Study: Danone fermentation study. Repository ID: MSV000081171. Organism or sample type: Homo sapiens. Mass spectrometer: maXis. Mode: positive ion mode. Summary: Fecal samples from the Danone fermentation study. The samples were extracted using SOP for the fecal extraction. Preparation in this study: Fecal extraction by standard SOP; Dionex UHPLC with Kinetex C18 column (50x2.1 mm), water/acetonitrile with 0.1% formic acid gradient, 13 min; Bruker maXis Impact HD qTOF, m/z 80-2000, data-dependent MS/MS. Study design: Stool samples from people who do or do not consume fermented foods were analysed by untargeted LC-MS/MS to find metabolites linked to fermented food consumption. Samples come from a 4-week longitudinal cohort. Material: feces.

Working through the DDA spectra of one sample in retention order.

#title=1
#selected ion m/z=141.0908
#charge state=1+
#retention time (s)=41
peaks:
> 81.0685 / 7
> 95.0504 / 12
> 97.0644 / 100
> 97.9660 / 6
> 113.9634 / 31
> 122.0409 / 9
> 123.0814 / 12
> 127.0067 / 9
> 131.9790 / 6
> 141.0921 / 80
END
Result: The ion is C8H13O2+.
Fragment ions: 97.0644 C6H9O+ loss of C2H4O | 141.0921 C8H13O2+ (precursor)
Chance of each structure for C8H12O2 [M+H]+: ethenyl hex-2-enoate, C=COC(=O)C=CCCC: 0.23 | 6-ethenoxyhex-1-en-3-one, C=COCCCC(=O)C=C: 0.07 | CCCC=CC(=O)CC=O (in silico): 0.05 | 5-oxooct-6-enal, CC=CC(=O)CCCC=O: 0.04 | ethenyl 4-methylpent-2-enoate, C=COC(=O)C=CC(C)C: 0.04 | none of these: 0.57

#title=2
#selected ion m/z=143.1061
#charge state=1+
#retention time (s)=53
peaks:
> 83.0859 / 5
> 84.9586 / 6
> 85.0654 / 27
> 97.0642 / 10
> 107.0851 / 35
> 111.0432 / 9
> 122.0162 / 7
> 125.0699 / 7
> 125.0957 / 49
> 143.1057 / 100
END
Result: Ion C8H15O2+, likely [M+H]+ of C8H14O2; structure open.
Fragment ions: 83.0859 C6H11+ loss of C2H4O2 | 85.0654 C5H9O+ loss of C3H6O | 97.0642 C6H9O+ loss of C2H6O | 107.0851 C8H11+ loss of 2 H2O | 125.0957 C8H13O+ loss of H2O | 143.1057 C8H15O2+ (precursor)

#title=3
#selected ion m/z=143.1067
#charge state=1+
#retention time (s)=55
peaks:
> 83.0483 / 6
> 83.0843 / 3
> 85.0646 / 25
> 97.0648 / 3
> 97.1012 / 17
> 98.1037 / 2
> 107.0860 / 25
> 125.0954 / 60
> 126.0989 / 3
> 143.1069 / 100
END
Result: The ion is C8H15O2+.
Fragment ions: 83.0483 C5H7O+ loss of C3H8O | 85.0646 C5H9O+ loss of C3H6O | 97.0648 C6H9O+ loss of C2H6O | 97.1012 C7H13+ loss of CH2O2 | 107.0860 C8H11+ loss of 2 H2O | 125.0954 C8H13O+ loss of H2O | 143.1069 C8H15O2+ (precursor)

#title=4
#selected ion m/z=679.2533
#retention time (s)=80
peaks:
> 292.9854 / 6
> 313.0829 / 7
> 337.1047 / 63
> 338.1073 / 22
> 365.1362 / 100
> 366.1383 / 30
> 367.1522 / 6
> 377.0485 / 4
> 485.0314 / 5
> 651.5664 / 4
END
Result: No confident match or formula.

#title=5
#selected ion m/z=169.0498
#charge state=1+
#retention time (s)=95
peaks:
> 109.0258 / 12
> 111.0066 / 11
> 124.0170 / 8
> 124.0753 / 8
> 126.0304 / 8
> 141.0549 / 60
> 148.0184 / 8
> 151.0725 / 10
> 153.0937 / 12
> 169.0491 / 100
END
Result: Ion C8H9O4+, likely [M+H]+ of C8H8O4; structure open.
Fragment ions: 111.0066 C5H3O3+ loss of C3H6O | 126.0304 C6H6O3+• | 141.0549 C7H9O3+ loss of CO | 169.0491 C8H9O4+ (precursor)
Chance of each structure for C8H8O4 [M+H]+: 2,6-Dimethoxyquinone, COC1=CC(=O)C=C(OC)C1=O: 0.20 | (4-hydroxy-3-methoxyphenyl) formate, COc1cc(OC=O)ccc1O: 0.06 | (2-hydroxy-4-methoxyphenyl) formate, COc1ccc(OC=O)c(O)c1: 0.05 | none of these: 0.69

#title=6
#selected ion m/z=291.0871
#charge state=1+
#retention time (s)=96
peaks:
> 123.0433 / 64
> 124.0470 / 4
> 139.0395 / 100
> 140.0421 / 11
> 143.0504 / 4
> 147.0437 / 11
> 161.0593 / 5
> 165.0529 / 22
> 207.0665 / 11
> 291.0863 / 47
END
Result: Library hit: epicatechin; C15H14O6; [M+H]+; Oc1cc(O)c2c(c1)OC(c1ccc(O)c(O)c1)C(O)C2. The spectrum does not separate it from 3`,4,4`,5,7-Pentahydroxyflavan (Oc1cc(O)c2c(c1)OC(c1ccc(O)c(O)c1)CC2O). Compound class: Phenylpropanoids and polyketides > Flavonoids.
Fragment ions: 123.0433 C7H7O2+ loss of C8H8O4 | 139.0395 C7H7O3+ loss of C8H8O3 | 147.0437 C9H7O2+ loss of C6H8O4 | 161.0593 C10H9O2+ loss of C5H6O4 | 291.0863 C15H15O6+ (precursor)

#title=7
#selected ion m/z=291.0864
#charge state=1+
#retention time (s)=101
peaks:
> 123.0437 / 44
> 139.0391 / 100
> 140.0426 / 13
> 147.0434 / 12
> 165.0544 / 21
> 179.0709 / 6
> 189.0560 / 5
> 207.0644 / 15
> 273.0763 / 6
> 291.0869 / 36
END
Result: epicatechin, C15H14O6, [M+H]+, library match (level 2). SMILES Oc1cc(O)c2c(c1)OC(c1ccc(O)c(O)c1)C(O)C2 The isomer 3`,4,4`,5,7-Pentahydroxyflavan (Oc1cc(O)c2c(c1)OC(c1ccc(O)c(O)c1)CC2O) fits about as well. (Phenylpropanoids and polyketides / Flavonoids).
Fragment ions: 123.0437 C7H7O2+ loss of C8H8O4 | 139.0391 C7H7O3+ loss of C8H8O3 | 147.0434 C9H7O2+ loss of C6H8O4 | 165.0544 C9H9O3+ loss of C6H6O3 | 179.0709 C10H11O3+ loss of C5H4O3 | 207.0644 C11H11O4+ loss of C4H4O2 | 291.0869 C15H15O6+ (precursor)

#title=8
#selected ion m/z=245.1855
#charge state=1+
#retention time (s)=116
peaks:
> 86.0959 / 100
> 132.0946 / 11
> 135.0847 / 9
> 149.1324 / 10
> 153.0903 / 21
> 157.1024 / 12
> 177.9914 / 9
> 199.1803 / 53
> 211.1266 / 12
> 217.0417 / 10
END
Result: Ion C12H25N2O3+, likely [M+H]+ of C12H24N2O3; structure open. Class: Carboxylic acids and derivatives.
Fragment ions: 86.0959 C5H12N+ loss of C7H13NO3 | 149.1324 C11H17+ loss of CH8N2O3 | 153.0903 C9H13O2+ loss of C3H12N2O | 199.1803 C11H23N2O+ loss of CH2O2
Chance of each structure for C12H24N2O3 [M+H]+: Leucylleucine, CC(C)CC(N)C(=O)NC(CC(C)C)C(=O)O: 0.07 | H-Leu-Ile-OH, CCC(C)C(NC(=O)C(N)CC(C)C)C(=O)O: 0.06 | none of these: 0.87

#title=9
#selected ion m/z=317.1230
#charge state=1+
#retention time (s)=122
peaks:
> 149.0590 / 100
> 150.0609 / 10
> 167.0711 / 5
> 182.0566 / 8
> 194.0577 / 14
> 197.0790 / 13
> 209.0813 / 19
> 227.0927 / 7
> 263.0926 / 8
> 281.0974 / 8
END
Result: The ion is C14H21O8+. Possibly formed in the source.
Fragment ions: 149.0590 C9H9O2+ loss of C5H12O6 | 194.0577 C10H10O4+• | 209.0813 C11H13O4+ loss of C3H8O4 | 263.0926 C14H15O5+ loss of 3 H2O

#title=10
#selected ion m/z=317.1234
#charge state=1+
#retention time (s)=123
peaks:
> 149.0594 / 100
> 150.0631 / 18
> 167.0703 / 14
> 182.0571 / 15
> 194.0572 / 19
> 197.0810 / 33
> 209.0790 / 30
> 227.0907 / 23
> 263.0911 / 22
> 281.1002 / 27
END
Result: The ion is C14H21O8+. Possibly formed in the source.
Fragment ions: 149.0594 C9H9O2+ loss of C5H12O6 | 167.0703 C9H11O3+ loss of C5H10O5 | 182.0571 C9H10O4+• | 194.0572 C10H10O4+• | 197.0810 C10H13O4+ loss of C4H8O4 | 227.0907 C11H15O5+ loss of C3H6O3 | 263.0911 C14H15O5+ loss of 3 H2O | 281.1002 C14H17O6+ loss of 2 H2O

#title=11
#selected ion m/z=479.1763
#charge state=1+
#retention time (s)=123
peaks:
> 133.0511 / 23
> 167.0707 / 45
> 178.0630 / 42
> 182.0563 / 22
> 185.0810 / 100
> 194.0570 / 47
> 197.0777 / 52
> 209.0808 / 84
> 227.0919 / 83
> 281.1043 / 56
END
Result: C20H30O13, [M+H]+: Kelampayoside A or an isomer (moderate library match). OC1C(COC2OCC(O)(CO)C2O)OC(Oc2cc(OC)c(OC)c(OC)c2)C(O)C1O The isomer 2-[(3,4,5-trihydroxyoxan-2-yl)oxymethyl]-6-(3,4,5-trimethoxyphenoxy)oxane-3,4,5-triol (COc1cc(OC2OC(COC3OCC(O)C(O)C3O)C(O)C(O)C2O)cc(OC)c1OC) fits about as well. (Organic oxygen compounds / Organooxygen compounds).
Fragment ions: 167.0707 C9H11O3+ | 178.0630 C10H10O3+• | 182.0563 C9H10O4+• | 185.0810 C9H13O4+ | 194.0570 C10H10O4+• | 209.0808 C11H13O4+ | 227.0919 C11H15O5+

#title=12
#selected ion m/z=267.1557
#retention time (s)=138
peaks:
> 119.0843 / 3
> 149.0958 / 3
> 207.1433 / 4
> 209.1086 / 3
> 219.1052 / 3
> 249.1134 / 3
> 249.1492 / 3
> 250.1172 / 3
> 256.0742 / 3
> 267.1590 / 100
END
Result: Not annotated.

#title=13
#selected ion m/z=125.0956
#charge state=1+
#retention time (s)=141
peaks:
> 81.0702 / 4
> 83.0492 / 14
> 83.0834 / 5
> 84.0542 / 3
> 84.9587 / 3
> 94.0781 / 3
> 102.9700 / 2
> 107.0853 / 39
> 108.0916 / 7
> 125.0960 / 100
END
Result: Ion C8H13O+, likely [M+H]+ of C8H12O; structure open.
Fragment ions: 81.0702 C6H9+ loss of C2H4O | 83.0492 C5H7O+ loss of C3H6 | 107.0853 C8H11+ loss of H2O | 125.0960 C8H13O+ (precursor)
Chance of each structure for C8H12O [M+H]+: 3,6-dimethylcyclohex-3-en-1-one, CC1=CCC(C)C(=O)C1: 0.12 | 6-Methyl-3,5-heptadien-2-one, CC(=O)C=CC=C(C)C: 0.12 | 4,6-dimethylcyclohex-3-en-1-one, CC1=CCC(=O)C(C)C1: 0.05 | 3,5,5-trimethyl-2-cyclopenten-1-one, CC1=CC(=O)C(C)(C)C1: 0.03 | none of these: 0.68

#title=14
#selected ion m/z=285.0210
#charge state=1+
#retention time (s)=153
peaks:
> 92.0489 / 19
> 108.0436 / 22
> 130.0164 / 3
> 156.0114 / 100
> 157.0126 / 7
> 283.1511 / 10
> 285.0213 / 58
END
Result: C10H9ClN4O2S, seen as [M+H]+. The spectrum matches Sulfachloropyridazine, Nc1ccc(S(=O)(=O)Nc2ccc(Cl)nn2)cc1 (MSI level 2). The isomer Sulfaclozine (Nc1ccc(S(=O)(=O)Nc2cncc(Cl)n2)cc1) fits about as well. Compound class: Benzenoids > Benzene and substituted derivatives.
Fragment ions: 92.0489 C6H6N+ loss of C4H4ClN3O2S | 108.0436 C6H6NO+ loss of C4H4ClN3OS | 130.0164 C4H5ClN3+ loss of C6H5NO2S | 156.0114 C6H6NO2S+ loss of C4H4ClN3 | 285.0213 C10H10ClN4O2S+ (precursor)

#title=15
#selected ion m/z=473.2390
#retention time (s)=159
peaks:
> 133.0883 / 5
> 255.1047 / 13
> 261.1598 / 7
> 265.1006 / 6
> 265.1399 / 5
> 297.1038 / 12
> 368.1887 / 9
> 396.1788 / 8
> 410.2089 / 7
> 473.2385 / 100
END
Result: Not annotated.

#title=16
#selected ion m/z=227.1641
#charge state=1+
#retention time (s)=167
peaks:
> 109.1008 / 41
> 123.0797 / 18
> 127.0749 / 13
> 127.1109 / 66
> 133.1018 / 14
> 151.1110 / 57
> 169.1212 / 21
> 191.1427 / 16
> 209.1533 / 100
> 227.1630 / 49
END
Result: The ion is C13H23O3+.
Fragment ions: 109.1008 C8H13+ loss of C5H10O3 | 123.0797 C8H11O+ loss of C5H12O2 | 127.0749 C7H11O2+ loss of C6H12O | 127.1109 C8H15O+ loss of C5H8O2 | 133.1018 C10H13+ loss of C3H10O3 | 151.1110 C10H15O+ loss of C3H8O2 | 169.1212 C10H17O2+ loss of C3H6O | 191.1427 C13H19O+ loss of 2 H2O | 209.1533 C13H21O2+ loss of H2O | 227.1630 C13H23O3+ (precursor)

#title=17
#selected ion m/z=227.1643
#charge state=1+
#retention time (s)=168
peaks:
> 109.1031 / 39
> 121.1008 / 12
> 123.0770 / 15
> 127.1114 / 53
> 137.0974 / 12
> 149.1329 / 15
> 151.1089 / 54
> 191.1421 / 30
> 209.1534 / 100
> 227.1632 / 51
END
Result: Ion C13H23O3+, likely [M+H]+ of C13H22O3; structure open.
Fragment ions: 121.1008 C9H13+ loss of C4H10O3 | 127.1114 C8H15O+ loss of C5H8O2 | 149.1329 C11H17+ loss of C2H6O3 | 191.1421 C13H19O+ loss of 2 H2O | 209.1534 C13H21O2+ loss of H2O | 227.1632 C13H23O3+ (precursor)

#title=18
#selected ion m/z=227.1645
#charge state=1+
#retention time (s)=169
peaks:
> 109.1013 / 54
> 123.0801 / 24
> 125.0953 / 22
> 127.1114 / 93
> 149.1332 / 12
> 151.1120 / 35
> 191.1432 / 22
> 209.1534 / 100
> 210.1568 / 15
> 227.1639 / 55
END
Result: The ion is C13H23O3+.
Fragment ions: 109.1013 C8H13+ loss of C5H10O3 | 123.0801 C8H11O+ loss of C5H12O2 | 125.0953 C8H13O+ loss of C5H10O2 | 127.1114 C8H15O+ loss of C5H8O2 | 149.1332 C11H17+ loss of C2H6O3 | 151.1120 C10H15O+ loss of C3H8O2 | 191.1432 C13H19O+ loss of 2 H2O | 209.1534 C13H21O2+ loss of H2O | 227.1639 C13H23O3+ (precursor)

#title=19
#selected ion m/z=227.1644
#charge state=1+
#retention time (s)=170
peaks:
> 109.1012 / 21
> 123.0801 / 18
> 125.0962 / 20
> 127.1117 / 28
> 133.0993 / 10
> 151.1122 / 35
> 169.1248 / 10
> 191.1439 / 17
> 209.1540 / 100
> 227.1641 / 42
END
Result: The ion is C13H23O3+.
Fragment ions: 109.1012 C8H13+ loss of C5H10O3 | 123.0801 C8H11O+ loss of C5H12O2 | 125.0962 C8H13O+ loss of C5H10O2 | 127.1117 C8H15O+ loss of C5H8O2 | 151.1122 C10H15O+ loss of C3H8O2 | 209.1540 C13H21O2+ loss of H2O | 227.1641 C13H23O3+ (precursor)

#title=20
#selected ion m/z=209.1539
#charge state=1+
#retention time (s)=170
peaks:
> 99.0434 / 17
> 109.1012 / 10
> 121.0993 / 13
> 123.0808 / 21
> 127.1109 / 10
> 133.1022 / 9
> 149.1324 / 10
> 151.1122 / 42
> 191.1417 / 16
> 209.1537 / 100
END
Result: The ion is C13H21O2+.
Fragment ions: 99.0434 C5H7O2+ loss of C8H14 | 109.1012 C8H13+ loss of C5H8O2 | 123.0808 C8H11O+ loss of C5H10O | 127.1109 C8H15O+ loss of C5H6O | 149.1324 C11H17+ loss of C2H4O2 | 151.1122 C10H15O+ loss of C3H6O | 191.1417 C13H19O+ loss of H2O | 209.1537 C13H21O2+ (precursor)
Chance of each structure for C13H20O2 [M+H]+: hydroxy-beta-ionone, CC(=O)C=CC1=C(C)CC(O)CC1(C)C: 0.10 | C=C(C)C1CCC(C)(O)C1C=CC(C)=O: 0.04 | CC1(CCC=O)CC(=O)C2CC1C2(C)C: 0.03 | none of these: 0.83

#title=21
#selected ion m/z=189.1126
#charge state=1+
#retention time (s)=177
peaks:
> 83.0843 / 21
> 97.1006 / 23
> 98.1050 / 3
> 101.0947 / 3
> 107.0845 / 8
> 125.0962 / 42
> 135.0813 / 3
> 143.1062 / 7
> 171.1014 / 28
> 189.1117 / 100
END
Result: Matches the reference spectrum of Azelaic acid. Formula C9H16O4, ion [M+H]+, structure O=C(O)CCCCCCCC(=O)O. Lipid shorthand: FA 9:1;O2. (Fatty Acyls).
Fragment ions: 97.1006 C7H13+ loss of C2H4O4 | 107.0845 C8H11+ loss of CH6O4 | 125.0962 C8H13O+ loss of CH2O2 + H2O | 143.1062 C8H15O2+ loss of CH2O2 | 171.1014 C9H15O3+ loss of H2O | 189.1117 C9H17O4+ (precursor)

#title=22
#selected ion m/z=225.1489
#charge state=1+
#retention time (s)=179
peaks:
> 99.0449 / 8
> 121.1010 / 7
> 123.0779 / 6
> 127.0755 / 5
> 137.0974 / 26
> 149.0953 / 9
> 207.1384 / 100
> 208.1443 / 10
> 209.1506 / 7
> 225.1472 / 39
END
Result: Ion C13H21O3+, likely [M+H]+ of C13H20O3; structure open.
Fragment ions: 99.0449 C5H7O2+ loss of C8H14O | 121.1010 C9H13+ loss of C4H8O3 | 127.0755 C7H11O2+ loss of C6H10O | 149.0953 C10H13O+ loss of C3H8O2 | 207.1384 C13H19O2+ loss of H2O | 225.1472 C13H21O3+ (precursor)

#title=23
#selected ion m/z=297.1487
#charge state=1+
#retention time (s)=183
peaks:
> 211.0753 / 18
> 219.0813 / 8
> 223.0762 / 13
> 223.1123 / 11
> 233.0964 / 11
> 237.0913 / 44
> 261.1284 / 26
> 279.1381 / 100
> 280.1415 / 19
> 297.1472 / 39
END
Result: The ion is C19H21O3+.
Fragment ions: 211.0753 C14H11O2+ loss of C5H10O | 219.0813 C16H11O+ loss of C3H10O2 | 223.0762 C15H11O2+ loss of C4H10O | 223.1123 C16H15O+ loss of C3H6O2 | 233.0964 C17H13O+ loss of C2H8O2 | 237.0913 C16H13O2+ loss of C3H8O | 261.1284 C19H17O+ loss of 2 H2O | 279.1381 C19H19O2+ loss of H2O | 297.1472 C19H21O3+ (precursor)

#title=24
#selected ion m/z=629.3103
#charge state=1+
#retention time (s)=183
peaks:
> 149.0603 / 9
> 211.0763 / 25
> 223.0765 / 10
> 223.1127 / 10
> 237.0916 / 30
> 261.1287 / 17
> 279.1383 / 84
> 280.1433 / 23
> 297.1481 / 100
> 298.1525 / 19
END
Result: The ion is C38H45O8+.
Fragment ions: 149.0603 C9H9O2+ | 211.0763 C14H11O2+ | 223.1127 C16H15O+ | 237.0916 C16H13O2+ | 279.1383 C19H19O2+ | 297.1481 C19H21O3+

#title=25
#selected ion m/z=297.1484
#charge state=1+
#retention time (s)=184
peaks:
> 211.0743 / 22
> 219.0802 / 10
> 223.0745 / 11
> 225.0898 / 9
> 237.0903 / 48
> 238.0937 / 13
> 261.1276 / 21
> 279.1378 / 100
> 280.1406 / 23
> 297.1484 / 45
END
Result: The ion is C19H21O3+.
Fragment ions: 211.0743 C14H11O2+ loss of C5H10O | 219.0802 C16H11O+ loss of C3H10O2 | 223.0745 C15H11O2+ loss of C4H10O | 225.0898 C15H13O2+ loss of C4H8O | 237.0903 C16H13O2+ loss of C3H8O | 261.1276 C19H17O+ loss of 2 H2O | 279.1378 C19H19O2+ loss of H2O | 297.1484 C19H21O3+ (precursor)

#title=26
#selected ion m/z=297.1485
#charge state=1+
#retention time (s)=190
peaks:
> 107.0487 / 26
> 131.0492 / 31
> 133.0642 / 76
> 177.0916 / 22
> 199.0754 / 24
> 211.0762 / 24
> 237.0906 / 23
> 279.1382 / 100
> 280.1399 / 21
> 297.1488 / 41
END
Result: The ion is C19H21O3+.
Fragment ions: 107.0487 C7H7O+ loss of C12H14O2 | 131.0492 C9H7O+ loss of C10H14O2 | 133.0642 C9H9O+ loss of C10H12O2 | 177.0916 C11H13O2+ loss of C8H8O | 199.0754 C13H11O2+ loss of C6H10O | 211.0762 C14H11O2+ loss of C5H10O | 237.0906 C16H13O2+ loss of C3H8O | 279.1382 C19H19O2+ loss of H2O | 297.1488 C19H21O3+ (precursor)

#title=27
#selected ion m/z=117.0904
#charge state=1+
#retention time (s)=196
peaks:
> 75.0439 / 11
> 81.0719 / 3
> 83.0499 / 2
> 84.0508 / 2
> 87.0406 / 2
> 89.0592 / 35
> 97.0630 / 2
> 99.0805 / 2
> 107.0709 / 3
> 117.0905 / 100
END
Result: Ion C6H13O2+, likely [M+H]+ of C6H12O2; structure open. Class: Fatty Acyls.
Fragment ions: 75.0439 C3H7O2+ loss of C3H6 | 83.0499 C5H7O+ loss of CH6O | 89.0592 C4H9O2+ loss of C2H4 | 99.0805 C6H11O+ loss of H2O | 117.0905 C6H13O2+ (precursor)
Chance of each structure for C6H12O2 [M+H]+: hexanoate, CCCCCC(=O)O: 0.37 | 4-Methylvaleric acid, CC(C)CCC(=O)O: 0.07 | 2-Methylvaleric Acid, CCCC(C)C(=O)O: 0.04 | 2,2-dimethylbutyric acid, CCC(C)(C)C(=O)O: 0.03 | 2-ethylbutyric acid, CCC(CC)C(=O)O: 0.03 | none of these: 0.46

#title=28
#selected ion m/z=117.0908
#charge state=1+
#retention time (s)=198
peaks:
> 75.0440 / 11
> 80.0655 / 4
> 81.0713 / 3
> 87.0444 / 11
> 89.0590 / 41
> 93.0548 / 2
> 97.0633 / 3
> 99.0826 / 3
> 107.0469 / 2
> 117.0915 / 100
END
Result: Ion C6H13O2+, likely [M+H]+ of C6H12O2; structure open. Class: Fatty Acyls.
Fragment ions: 75.0440 C3H7O2+ loss of C3H6 | 87.0444 C4H7O2+ loss of C2H6 | 89.0590 C4H9O2+ loss of C2H4 | 117.0915 C6H13O2+ (precursor)
Chance of each structure for C6H12O2 [M+H]+: hexanoate, CCCCCC(=O)O: 0.37 | 4-Methylvaleric acid, CC(C)CCC(=O)O: 0.07 | 2-Methylvaleric Acid, CCCC(C)C(=O)O: 0.04 | 2,2-dimethylbutyric acid, CCC(C)(C)C(=O)O: 0.03 | 2-ethylbutyric acid, CCC(CC)C(=O)O: 0.03 | none of these: 0.46

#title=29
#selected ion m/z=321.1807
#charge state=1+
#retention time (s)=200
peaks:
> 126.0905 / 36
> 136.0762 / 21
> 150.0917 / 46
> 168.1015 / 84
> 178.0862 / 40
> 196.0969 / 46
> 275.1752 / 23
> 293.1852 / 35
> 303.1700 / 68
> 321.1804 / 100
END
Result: Ion C17H25N2O4+, likely [M+H]+ of C17H24N2O4; structure open.
Fragment ions: 126.0905 C7H12NO+ loss of C10H13NO3 | 136.0762 C8H10NO+ loss of C9H15NO3 | 150.0917 C9H12NO+ loss of C8H13NO3 | 168.1015 C9H14NO2+ loss of C8H11NO2 | 178.0862 C10H12NO2+ loss of C7H13NO2 | 196.0969 C10H14NO3+ loss of C7H11NO | 275.1752 C16H23N2O2+ loss of CH2O2 | 293.1852 C16H25N2O3+ loss of CO | 303.1700 C17H23N2O3+ loss of H2O | 321.1804 C17H25N2O4+ (precursor)

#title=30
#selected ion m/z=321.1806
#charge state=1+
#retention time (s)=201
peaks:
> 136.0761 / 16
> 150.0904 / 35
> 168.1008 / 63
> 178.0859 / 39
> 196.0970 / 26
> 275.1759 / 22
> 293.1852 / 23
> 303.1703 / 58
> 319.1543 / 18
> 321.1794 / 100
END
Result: Ion C17H25N2O4+, likely [M+H]+ of C17H24N2O4; structure open.
Fragment ions: 136.0761 C8H10NO+ loss of C9H15NO3 | 150.0904 C9H12NO+ loss of C8H13NO3 | 168.1008 C9H14NO2+ loss of C8H11NO2 | 178.0859 C10H12NO2+ loss of C7H13NO2 | 196.0970 C10H14NO3+ loss of C7H11NO | 275.1759 C16H23N2O2+ loss of CH2O2 | 293.1852 C16H25N2O3+ loss of CO | 303.1703 C17H23N2O3+ loss of H2O | 321.1794 C17H25N2O4+ (precursor)

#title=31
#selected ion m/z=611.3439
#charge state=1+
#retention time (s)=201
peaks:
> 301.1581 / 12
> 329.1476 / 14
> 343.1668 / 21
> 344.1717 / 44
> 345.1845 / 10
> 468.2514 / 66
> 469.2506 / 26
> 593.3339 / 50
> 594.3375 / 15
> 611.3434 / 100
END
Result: Ion C33H47N4O7+, likely [M+H]+ of C33H46N4O7; structure open. Class: Tetrapyrroles and derivatives.
Fragment ions: 301.1581 C22H21O+ | 329.1476 C18H21N2O4+ | 344.1717 C16H26NO7+ | 345.1845 C24H25O2+ | 469.2506 C30H33N2O3+ loss of C3H14N2O4 | 593.3339 C33H45N4O6+ loss of H2O | 611.3434 C33H47N4O7+ (precursor)
Chance of each structure for C33H46N4O7 [M+H]+: CCC1C(C=C2NC(Cc3[nH]c(CC4NC(=O)C(C(C)O)=C4C)c(C)c3CCC(=O)O)=C(CCC(=O)O)C2C)NC(=O)C1C: 0.06 | CC=C1C(O)NC(Cc2[nH]c(C=c3[nH]c(=C(O)C4NC(=O)C(C)C4CC)c(C)c3CCC(=O)O)c(CCC(=O)O)c2C)C1C: 0.06 | none of these: 0.88

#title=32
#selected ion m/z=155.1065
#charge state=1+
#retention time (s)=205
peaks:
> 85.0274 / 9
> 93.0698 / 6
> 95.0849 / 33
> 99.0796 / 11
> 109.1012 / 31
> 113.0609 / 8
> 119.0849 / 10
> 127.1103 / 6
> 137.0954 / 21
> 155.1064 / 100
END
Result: Ion C9H15O2+, likely [M+H]+ of C9H14O2; structure open.
Fragment ions: 85.0274 C4H5O2+ loss of C5H10 | 93.0698 C7H9+ loss of C2H6O2 | 95.0849 C7H11+ loss of C2H4O2 | 99.0796 C6H11O+ loss of C3H4O | 109.1012 C8H13+ loss of CH2O2 | 119.0849 C9H11+ loss of 2 H2O | 137.0954 C9H13O+ loss of H2O | 155.1064 C9H15O2+ (precursor)
Chance of each structure for C9H14O2 [M+H]+: 5-pent-1-enyloxolan-2-one, CCCC=CC1CCC(=O)O1: 0.14 | 5-(3-methylbut-1-enyl)oxolan-2-one, CC(C)C=CC1CCC(=O)O1: 0.04 | none of these: 0.82

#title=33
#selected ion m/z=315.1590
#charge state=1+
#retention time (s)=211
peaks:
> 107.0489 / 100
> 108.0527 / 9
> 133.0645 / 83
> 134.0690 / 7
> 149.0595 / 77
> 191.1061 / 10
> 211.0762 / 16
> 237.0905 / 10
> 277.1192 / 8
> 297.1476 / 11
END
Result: The ion is C19H23O4+. Class: Diarylheptanoids.
Fragment ions: 107.0489 C7H7O+ | 133.0645 C9H9O+ loss of C10H14O3 | 149.0595 C9H9O2+ loss of C10H14O2 | 191.1061 C12H15O2+ loss of C7H8O2 | 211.0762 C14H11O2+ loss of C5H12O2 | 237.0905 C16H13O2+ loss of C3H10O2 | 297.1476 C19H21O3+ loss of H2O

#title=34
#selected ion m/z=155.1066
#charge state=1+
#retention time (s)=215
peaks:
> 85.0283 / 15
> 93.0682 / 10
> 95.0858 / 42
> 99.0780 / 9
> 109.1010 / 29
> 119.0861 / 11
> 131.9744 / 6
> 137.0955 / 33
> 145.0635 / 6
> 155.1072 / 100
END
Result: Ion C9H15O2+, likely [M+H]+ of C9H14O2; structure open. Class: Lactones.
Fragment ions: 85.0283 C4H5O2+ loss of C5H10 | 95.0858 C7H11+ loss of C2H4O2 | 109.1010 C8H13+ loss of CH2O2 | 119.0861 C9H11+ loss of 2 H2O | 137.0955 C9H13O+ loss of H2O | 155.1072 C9H15O2+ (precursor)
Chance of each structure for C9H14O2 [M+H]+: Octahydrocoumarin, trans-(-)-, O=C1CCC2CCCCC2O1: 0.33 | 5-pent-1-enyloxolan-2-one, CCCC=CC1CCC(=O)O1: 0.18 | 5-(3-methylbut-1-enyl)oxolan-2-one, CC(C)C=CC1CCC(=O)O1: 0.05 | 5-(2,2-dimethylcyclopropyl)oxolan-2-one, CC1(C)CC1C1CCC(=O)O1: 0.03 | none of these: 0.41

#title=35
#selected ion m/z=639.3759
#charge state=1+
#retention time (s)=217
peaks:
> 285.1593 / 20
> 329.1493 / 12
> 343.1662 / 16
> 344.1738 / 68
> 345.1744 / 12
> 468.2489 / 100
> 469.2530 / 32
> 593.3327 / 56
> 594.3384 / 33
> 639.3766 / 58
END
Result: Ion C35H51N4O7+, likely [M+H]+ of C35H50N4O7; structure open. Class: Tetrapyrroles and derivatives.
Fragment ions: 285.1593 C17H21N2O2+ | 329.1493 C18H21N2O4+ | 343.1662 C19H23N2O4+ | 344.1738 C22H22N3O+ | 468.2489 C26H34N3O5+ loss of C9H17NO2 | 593.3327 C33H45N4O6+ loss of C2H6O | 639.3766 C35H51N4O7+ (precursor)

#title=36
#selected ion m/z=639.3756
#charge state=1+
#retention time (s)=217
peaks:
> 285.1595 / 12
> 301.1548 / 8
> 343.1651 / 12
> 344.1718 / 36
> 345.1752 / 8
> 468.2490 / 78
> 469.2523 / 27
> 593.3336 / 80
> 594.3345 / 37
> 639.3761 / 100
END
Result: Ion C35H51N4O7+, likely [M+H]+ of C35H50N4O7; structure open. Class: Tetrapyrroles and derivatives.
Fragment ions: 285.1595 C17H21N2O2+ | 301.1548 C17H21N2O3+ | 343.1651 C19H23N2O4+ | 468.2490 C26H34N3O5+ loss of C9H17NO2 | 593.3336 C33H45N4O6+ loss of C2H6O | 639.3761 C35H51N4O7+ (precursor)

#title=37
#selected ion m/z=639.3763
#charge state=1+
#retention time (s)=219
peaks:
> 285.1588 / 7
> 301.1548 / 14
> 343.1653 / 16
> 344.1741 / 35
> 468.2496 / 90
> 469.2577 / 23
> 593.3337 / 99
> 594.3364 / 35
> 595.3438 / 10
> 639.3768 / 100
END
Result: Ion C35H51N4O7+, likely [M+H]+ of C35H50N4O7; structure open. Class: Tetrapyrroles and derivatives.
Fragment ions: 285.1588 C17H21N2O2+ | 301.1548 C17H21N2O3+ | 343.1653 C19H23N2O4+ | 344.1741 C22H22N3O+ | 468.2496 C26H34N3O5+ loss of C9H17NO2 | 469.2577 C28H37O6+ loss of C7H14N4O | 593.3337 C33H45N4O6+ loss of C2H6O | 639.3768 C35H51N4O7+ (precursor)

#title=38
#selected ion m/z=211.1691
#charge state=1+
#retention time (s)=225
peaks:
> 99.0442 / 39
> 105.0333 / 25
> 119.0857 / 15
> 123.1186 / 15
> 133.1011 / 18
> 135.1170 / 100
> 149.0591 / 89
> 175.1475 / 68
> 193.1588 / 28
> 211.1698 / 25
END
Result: Ion C13H23O2+, likely [M+H]+ of C13H22O2; structure open.
Fragment ions: 99.0442 C5H7O2+ loss of C8H16 | 133.1011 C10H13+ loss of C3H10O2 | 135.1170 C10H15+ loss of C3H8O2 | 175.1475 C13H19+ loss of 2 H2O | 193.1588 C13H21O+ loss of H2O | 211.1698 C13H23O2+ (precursor)
